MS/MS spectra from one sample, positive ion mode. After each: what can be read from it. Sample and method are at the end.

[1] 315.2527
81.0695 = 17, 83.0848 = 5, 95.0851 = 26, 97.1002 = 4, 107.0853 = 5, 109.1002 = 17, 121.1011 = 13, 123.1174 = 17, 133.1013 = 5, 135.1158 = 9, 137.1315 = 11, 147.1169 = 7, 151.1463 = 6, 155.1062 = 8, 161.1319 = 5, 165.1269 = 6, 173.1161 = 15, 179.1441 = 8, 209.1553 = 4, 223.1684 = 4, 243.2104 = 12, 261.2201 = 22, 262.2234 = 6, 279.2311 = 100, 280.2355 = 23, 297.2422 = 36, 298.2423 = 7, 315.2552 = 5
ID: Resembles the [M+H]+ spectrum of FA 18:2;O (m/z 297.2424); the precursor differs by +H2O. That gives C18H35O4+. The formula is firmer than the structure. RT = 362 s

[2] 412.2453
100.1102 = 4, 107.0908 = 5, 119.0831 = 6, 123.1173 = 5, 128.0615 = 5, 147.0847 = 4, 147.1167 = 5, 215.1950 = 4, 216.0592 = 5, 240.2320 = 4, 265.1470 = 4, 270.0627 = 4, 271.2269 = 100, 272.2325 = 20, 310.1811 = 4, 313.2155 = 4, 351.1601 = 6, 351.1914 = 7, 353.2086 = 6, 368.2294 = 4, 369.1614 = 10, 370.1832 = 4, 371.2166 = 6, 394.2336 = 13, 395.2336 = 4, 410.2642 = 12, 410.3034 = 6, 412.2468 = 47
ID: LPE 13:0, C18H38NO7P, [M+H]+; lysophosphatidylethanolamine by its class-specific fragments. RT = 363 s

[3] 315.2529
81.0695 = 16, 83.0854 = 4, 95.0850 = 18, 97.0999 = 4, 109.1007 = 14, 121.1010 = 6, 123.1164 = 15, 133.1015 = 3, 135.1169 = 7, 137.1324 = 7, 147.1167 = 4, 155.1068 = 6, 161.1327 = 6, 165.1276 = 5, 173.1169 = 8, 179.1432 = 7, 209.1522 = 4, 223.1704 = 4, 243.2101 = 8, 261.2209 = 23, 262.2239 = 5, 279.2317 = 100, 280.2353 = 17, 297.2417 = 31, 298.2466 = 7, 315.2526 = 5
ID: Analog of FA 18:2;O; mass difference +18.0106, +H2O. That gives C18H35O4+. Treat the relationship as a lead only. RT = 363 s

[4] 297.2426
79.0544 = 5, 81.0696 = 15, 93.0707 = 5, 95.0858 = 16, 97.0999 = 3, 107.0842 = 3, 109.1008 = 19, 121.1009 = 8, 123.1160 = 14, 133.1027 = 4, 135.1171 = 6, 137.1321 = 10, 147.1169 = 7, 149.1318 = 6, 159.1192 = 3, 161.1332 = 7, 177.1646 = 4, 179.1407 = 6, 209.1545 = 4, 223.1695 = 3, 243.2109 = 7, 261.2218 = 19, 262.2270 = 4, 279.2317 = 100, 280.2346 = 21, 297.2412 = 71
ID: The ion is C18H33O3+. Possibly formed in the source. Confidence 1.00. RT = 364 s

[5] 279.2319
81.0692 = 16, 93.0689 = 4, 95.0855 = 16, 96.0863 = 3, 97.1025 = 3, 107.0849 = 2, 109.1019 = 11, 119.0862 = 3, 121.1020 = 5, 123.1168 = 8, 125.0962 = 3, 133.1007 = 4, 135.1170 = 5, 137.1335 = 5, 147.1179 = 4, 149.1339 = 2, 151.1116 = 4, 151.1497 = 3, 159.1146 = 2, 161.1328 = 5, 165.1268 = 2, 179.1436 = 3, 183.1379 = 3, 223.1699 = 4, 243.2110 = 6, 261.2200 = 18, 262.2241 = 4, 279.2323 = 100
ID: The ion is C18H31O2+. Confidence 1.00. RT = 364 s

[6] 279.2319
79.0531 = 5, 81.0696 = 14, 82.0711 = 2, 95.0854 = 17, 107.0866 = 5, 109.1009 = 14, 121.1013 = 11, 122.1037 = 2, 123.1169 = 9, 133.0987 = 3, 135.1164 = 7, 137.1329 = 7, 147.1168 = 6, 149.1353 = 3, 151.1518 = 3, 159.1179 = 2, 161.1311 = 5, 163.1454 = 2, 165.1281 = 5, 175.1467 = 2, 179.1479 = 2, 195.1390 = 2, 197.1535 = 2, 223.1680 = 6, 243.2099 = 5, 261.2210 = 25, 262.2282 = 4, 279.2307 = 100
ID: The ion is C18H31O2+. Confidence 1.00. RT = 366 s

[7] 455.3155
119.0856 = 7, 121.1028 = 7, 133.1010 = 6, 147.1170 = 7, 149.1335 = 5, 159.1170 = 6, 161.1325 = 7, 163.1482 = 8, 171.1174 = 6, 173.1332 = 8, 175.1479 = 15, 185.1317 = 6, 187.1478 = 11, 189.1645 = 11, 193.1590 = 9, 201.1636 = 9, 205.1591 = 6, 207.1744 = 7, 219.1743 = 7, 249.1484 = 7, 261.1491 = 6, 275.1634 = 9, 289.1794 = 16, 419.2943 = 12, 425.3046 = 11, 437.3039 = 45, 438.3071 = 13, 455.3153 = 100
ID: The ion is C29H43O4+. Confidence 1.00. RT = 370 s

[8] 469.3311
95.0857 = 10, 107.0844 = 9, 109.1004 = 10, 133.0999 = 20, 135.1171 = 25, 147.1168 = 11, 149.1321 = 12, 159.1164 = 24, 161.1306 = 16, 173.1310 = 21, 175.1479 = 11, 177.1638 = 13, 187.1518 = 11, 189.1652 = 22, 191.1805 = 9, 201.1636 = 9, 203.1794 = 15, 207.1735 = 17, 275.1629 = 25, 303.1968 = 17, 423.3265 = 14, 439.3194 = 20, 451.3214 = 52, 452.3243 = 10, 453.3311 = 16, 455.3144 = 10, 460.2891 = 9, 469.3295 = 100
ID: The ion is C30H45O4+. Confidence 1.00. RT = 371 s

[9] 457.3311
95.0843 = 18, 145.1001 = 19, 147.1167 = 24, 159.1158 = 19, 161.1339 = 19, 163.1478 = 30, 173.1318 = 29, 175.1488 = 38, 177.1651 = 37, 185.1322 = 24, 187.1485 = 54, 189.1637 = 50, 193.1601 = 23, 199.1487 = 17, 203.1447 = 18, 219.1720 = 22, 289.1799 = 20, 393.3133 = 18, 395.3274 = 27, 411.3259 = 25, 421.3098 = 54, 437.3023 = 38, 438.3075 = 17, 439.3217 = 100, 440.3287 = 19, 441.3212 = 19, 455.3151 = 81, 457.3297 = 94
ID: The ion is C29H45O4+. Confidence 1.00. RT = 382 s

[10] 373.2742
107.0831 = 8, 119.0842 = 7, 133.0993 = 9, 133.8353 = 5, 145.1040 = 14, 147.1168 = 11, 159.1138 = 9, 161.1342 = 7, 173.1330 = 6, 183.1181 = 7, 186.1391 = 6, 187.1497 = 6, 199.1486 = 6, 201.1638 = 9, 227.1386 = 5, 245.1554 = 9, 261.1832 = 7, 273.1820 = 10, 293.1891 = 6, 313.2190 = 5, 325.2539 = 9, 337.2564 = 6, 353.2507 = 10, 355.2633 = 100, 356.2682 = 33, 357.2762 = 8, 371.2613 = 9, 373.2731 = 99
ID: The ion is C24H37O3+. Likely class: Steroids and steroid derivatives. Confidence 0.99. RT = 384 s

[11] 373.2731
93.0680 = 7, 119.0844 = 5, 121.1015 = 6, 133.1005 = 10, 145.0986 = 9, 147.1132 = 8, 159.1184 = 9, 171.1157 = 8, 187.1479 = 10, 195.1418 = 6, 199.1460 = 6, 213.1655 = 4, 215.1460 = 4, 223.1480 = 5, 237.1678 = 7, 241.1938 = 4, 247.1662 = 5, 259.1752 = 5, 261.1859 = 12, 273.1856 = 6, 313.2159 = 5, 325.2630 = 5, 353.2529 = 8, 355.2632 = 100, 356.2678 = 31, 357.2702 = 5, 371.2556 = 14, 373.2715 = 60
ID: The ion is C24H37O3+. Likely class: Steroids and steroid derivatives. Confidence 0.99. RT = 386 s

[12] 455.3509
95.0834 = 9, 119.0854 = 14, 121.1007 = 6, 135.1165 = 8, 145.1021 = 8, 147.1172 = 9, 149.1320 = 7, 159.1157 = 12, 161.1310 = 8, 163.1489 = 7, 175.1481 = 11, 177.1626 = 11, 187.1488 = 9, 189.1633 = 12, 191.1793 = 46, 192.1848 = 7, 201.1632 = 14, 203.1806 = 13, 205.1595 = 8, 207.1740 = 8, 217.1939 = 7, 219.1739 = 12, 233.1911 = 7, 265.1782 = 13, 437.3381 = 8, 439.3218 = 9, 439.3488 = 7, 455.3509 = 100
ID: The ion is C30H47O3+. Likely class: Prenol lipids. Confidence 1.00. RT = 387 s.
Possible structures (probability): Echinocystic acid, CC1(C)CCC2(C(=O)O)C(O)CC3(C)C(=CCC4C5(C)CCC(O)C(C)(C)C5CCC43C)C2C1 as [M+H-H2O]+ 0.25; Pomolic acid, CC1CCC2(C(=O)O)CCC3(C)C(=CCC4C5(C)CCC(O)C(C)(C)C5CCC43C)C2C1(C)O as [M+H-H2O]+ 0.13; 3-Hydroxy-11-ursen-28,13-olide, CC1CCC23CCC4(C)C5(C)CCC6C(C)(C)C(O)CCC6(C)C5C=CC4(OC2=O)C3C1C as [M+H]+ 0.07; CC1(C)CCC23CCC4(C)C(=CCC5C6(C)CCC(O)C(C)(C)C6CCC54C)C2C1OC3=O as [M+H]+ 0.03; other 0.52

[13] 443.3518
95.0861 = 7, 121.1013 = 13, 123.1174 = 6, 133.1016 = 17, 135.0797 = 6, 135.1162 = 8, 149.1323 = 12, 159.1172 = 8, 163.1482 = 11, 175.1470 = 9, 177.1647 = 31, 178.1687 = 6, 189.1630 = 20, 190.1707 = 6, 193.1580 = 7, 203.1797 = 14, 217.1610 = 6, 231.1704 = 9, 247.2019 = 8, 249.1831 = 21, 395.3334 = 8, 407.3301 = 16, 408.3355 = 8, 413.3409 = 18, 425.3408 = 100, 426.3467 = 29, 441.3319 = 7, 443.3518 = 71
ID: The ion is C29H47O3+. Confidence 1.00. RT = 398 s

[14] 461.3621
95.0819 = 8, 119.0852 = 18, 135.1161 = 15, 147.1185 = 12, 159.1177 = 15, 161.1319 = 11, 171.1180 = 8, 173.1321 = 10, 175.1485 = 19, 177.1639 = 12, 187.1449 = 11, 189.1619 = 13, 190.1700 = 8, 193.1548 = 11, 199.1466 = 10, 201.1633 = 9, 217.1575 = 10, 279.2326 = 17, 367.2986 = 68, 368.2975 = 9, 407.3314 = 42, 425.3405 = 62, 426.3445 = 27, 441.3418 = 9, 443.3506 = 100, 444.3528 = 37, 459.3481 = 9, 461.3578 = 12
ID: The ion is C29H49O4+. Confidence 1.00. RT = 399 s

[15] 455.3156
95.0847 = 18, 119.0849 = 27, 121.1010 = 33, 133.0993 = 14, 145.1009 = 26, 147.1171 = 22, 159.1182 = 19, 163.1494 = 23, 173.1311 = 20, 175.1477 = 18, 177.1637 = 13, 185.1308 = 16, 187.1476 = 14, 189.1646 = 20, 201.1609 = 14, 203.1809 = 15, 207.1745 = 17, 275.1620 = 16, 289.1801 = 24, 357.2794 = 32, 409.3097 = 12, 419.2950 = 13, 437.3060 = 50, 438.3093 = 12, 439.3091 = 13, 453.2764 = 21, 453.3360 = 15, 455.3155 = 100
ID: The ion is C29H43O4+. Confidence 0.98. RT = 405 s

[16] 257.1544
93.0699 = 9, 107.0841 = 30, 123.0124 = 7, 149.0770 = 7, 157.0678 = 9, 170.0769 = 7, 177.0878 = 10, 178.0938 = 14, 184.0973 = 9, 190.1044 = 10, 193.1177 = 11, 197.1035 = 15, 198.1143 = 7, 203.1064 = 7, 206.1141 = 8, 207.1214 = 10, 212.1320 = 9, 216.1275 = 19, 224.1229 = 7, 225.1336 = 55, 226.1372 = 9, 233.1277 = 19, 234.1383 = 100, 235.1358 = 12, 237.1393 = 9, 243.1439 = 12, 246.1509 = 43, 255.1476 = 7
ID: Not annotated. RT = 406 s

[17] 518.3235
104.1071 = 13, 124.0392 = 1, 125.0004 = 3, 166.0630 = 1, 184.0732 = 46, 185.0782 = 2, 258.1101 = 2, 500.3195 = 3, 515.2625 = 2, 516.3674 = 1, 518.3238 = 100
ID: Lipid: LPC 18:3 (C26H48NO7P, [M+H]+). RT = 406 s

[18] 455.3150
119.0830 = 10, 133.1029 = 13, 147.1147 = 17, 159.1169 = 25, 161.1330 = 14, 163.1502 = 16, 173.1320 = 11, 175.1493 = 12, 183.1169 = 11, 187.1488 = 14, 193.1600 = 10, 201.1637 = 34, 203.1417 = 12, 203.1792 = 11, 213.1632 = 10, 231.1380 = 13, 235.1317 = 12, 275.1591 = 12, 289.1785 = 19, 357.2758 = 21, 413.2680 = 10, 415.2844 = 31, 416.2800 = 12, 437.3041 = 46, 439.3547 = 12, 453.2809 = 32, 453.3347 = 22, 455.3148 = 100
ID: The ion is C29H43O4+. Confidence 0.97. RT = 406 s

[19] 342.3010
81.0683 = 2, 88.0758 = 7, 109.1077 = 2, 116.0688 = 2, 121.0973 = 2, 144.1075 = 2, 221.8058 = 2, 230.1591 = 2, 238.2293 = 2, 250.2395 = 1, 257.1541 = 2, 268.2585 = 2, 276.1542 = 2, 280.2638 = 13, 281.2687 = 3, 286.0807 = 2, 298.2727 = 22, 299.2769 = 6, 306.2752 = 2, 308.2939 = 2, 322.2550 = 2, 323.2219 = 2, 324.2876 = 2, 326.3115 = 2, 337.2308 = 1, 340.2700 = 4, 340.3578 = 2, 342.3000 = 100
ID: The ion is C20H40NO3+. Confidence 0.95. RT = 409 s.
Possible structures for C20H39NO3 [M+H]+ (probability): CCCCCCC=CCCCC(CCC(C(=O)O)C(C)O)CNC 0.14; 4-(2-aminoethyl)-2-(1-hydroxyethyl)hexadec-9-enoic acid, CCCCCCC=CCCCCC(CCN)CC(C(=O)O)C(C)O 0.04; other 0.82

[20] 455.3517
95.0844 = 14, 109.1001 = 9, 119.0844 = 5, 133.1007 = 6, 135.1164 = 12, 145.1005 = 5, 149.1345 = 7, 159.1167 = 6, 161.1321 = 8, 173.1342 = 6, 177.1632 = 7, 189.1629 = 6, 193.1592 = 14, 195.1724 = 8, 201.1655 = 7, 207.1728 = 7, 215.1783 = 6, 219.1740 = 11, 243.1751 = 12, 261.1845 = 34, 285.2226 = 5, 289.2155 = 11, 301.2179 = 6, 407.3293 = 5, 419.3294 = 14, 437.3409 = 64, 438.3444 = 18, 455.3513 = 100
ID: The ion is C30H47O3+. Likely class: Prenol lipids. Confidence 1.00. RT = 421 s

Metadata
Sample origin: Mus musculus
Mass spectrometer: maXis
Study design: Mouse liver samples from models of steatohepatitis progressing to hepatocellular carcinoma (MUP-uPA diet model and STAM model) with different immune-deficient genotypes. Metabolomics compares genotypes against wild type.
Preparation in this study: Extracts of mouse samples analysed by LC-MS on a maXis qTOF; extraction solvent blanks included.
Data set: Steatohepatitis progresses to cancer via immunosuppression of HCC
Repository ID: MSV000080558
